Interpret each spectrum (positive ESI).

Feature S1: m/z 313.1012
strong (>30%): 313.1011 [C11H18N2NaO7+ (precursor)]
medium (5-30%): 184.0580 [C6H11NNaO4+] 170.0423 [C5H9NNaO4+] 152.0320 [C5H7NNaO3+]
weak (<5%): 295.0921 267.0951 [C10H16N2NaO5+ (loss of CH2O2)] 248.9001 124.0366 [C4H7NNaO2+]
Interpretation: C11H18N2NaO7+; most likely C11H18N2O7 as [M+Na]+. No structure assigned. Likely class: Carboxylic acids and derivatives. It comes off at 1.2 min.

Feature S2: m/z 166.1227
strong (>30%): 166.1224 [C10H16NO+ (precursor)] 107.0494 [C7H7O+ (loss of C3H9N)]
medium (5-30%): 108.0810 [C7H10N+ (loss of C3H6O)] 102.0634 60.0809 [C3H10N+]
Interpretation: Composition C10H16NO+; not identified further. It comes off at 1.2 min.

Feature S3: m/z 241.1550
strong (>30%): 241.1555 [C12H21N2O3+ (precursor)]
medium (5-30%): 223.1443 [C12H19N2O2+ (loss of H2O)] 195.1490 [C11H19N2O+ (loss of CH2O2)] 100.0760 [C5H10NO+]
weak (<5%): 183.1493 [C10H19N2O+ (loss of C2H2O2)] 144.1021 [C7H14NO2+ (loss of C5H7NO)] 110.0964 [C7H12N+] 84.0809 [C5H10N+] 70.0651 [C4H8N+] 58.0653 [C3H8N+]
Interpretation: C12H21N2O3+; most likely C12H20N2O3 as [M+H]+. No structure assigned. It comes off at 1.2 min.

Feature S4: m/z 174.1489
strong (>30%): 174.1487 [C9H20NO2+ (precursor)]
medium (5-30%): 156.1383 [C9H18NO+ (loss of H2O)] 98.0967 [C6H12N+ (loss of C3H8O2)]
weak (<5%): 126.1152 116.1072 [C6H14NO+ (loss of C3H6O)] 114.0915 [C6H12NO+ (loss of C3H8O)] 96.0810 [C6H10N+ (loss of C3H10O2)] 86.0601 [C4H8NO+ (loss of C5H12O)] 70.0651 [C4H8N+] 58.0653 [C3H8N+]
Interpretation: Composition C9H20NO2+; not identified further. It comes off at 1.2 min.

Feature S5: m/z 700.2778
strong (>30%): 204.0866 [C8H14NO5+] 186.0759 [C8H12NO4+] 168.0654 [C8H10NO3+] 138.0548 [C7H8NO2+] 126.0550 [C6H8NO2+]
medium (5-30%): 276.1078 [C11H18NO7+] 222.0973 [C8H16NO6+] 144.0656 [C6H10NO3+] 84.0445 [C4H6NO+]
weak (<5%): 98.0603 [C5H8NO+]
Interpretation: C27H46N3O18+; most likely C27H45N3O18 as [M+H]+. No structure assigned. Likely class: Organooxygen compounds. It comes off at 1.2 min.
Candidates for C27H45N3O18 [M+H]+, with the chance of each: 0.47 CC(=O)NC1C(O)OC(CO)C(OC2OC(CO)C(OC3OC(CO)C(O)C(O)C3NC(C)=O)C(OC(C)C(=O)O)C2NC(C)=O)C1O; 0.53 other

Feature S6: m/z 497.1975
strong (>30%): 204.0866 [C8H14NO5+ HexNAc oxonium] 186.0760 [C8H12NO4+] 168.0654 [C8H10NO3+] 138.0548 [C7H8NO2+] 126.0550 [C6H8NO2+]
medium (5-30%): 276.1078 [C11H18NO7+ (piece *C1C(CO)OC(O)C(NC(C)=O)C1OC(C)C(=O)O)] 222.0974 144.0656 [C6H10NO3+] 84.0445 [C4H6NO+]
weak (<5%): 98.0603 [C5H8NO+]
Interpretation: [M+H]+ of (NAG)(NAM)-None (C19H32N2O13); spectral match. CC(=O)NC1C(OC2C(CO)OC(O)C(NC(C)=O)C2OC(C)C(=O)O)OC(CO)C(O)C1O. (Organic oxygen compounds > Organooxygen compounds). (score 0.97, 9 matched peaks). It comes off at 1.2 min.

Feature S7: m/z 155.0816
strong (>30%): 155.0814 [C7H11N2O2+ (precursor)] 138.0786 [C7H10N2O+•]
medium (5-30%): 141.0656 [C6H9N2O2+ (loss of CH2)] 113.0711 [C5H9N2O+ (loss of C2H2O)] 99.0919 [C5H11N2+ (loss of C2O2)] 96.0446 [C5H6NO+ (loss of C2H5NO)] 86.0602 [C4H8NO+ (loss of C3H3NO)]
weak (<5%): 137.0708 [C7H9N2O+ (loss of H2O)] 113.9638 72.9371
Interpretation: C7H11N2O2+; most likely C7H10N2O2 as [M+H]+. No structure assigned. It comes off at 1.2 min.

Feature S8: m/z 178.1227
strong (>30%): 178.1223 [C11H16NO+ (precursor)] 119.0493 [C8H7O+ (loss of C3H9N)]
medium (5-30%): 137.0457 91.0544 [C7H7+ (loss of C4H9NO)] 58.0653 [C3H8N+]
Interpretation: Composition C11H16NO+; not identified further. It comes off at 1.2 min.
Candidates for C11H16NO [M]+, with the chance of each: 0.17 (3-formylphenyl)methyl-trimethylazanium, C[N+](C)(C)Cc1cccc(C=O)c1; 0.17 (2-formylphenyl)methyl-trimethylazanium, C[N+](C)(C)Cc1ccccc1C=O; 0.16 trimethyl(phenacyl)azanium, C[N+](C)(C)CC(=O)c1ccccc1; 0.04 (4-formylphenyl)methyl-trimethylazanium, C[N+](C)(C)Cc1ccc(C=O)cc1; 0.46 other

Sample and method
Species named by the depositors: Cyanobacteria
Instrument: Q Exactive
Preparation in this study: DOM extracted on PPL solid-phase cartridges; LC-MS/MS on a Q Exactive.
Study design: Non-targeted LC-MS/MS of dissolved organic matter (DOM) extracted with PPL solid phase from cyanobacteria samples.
Material: dissolved organic matter PPL extract
Extract: PPL solid phase extraction
Project: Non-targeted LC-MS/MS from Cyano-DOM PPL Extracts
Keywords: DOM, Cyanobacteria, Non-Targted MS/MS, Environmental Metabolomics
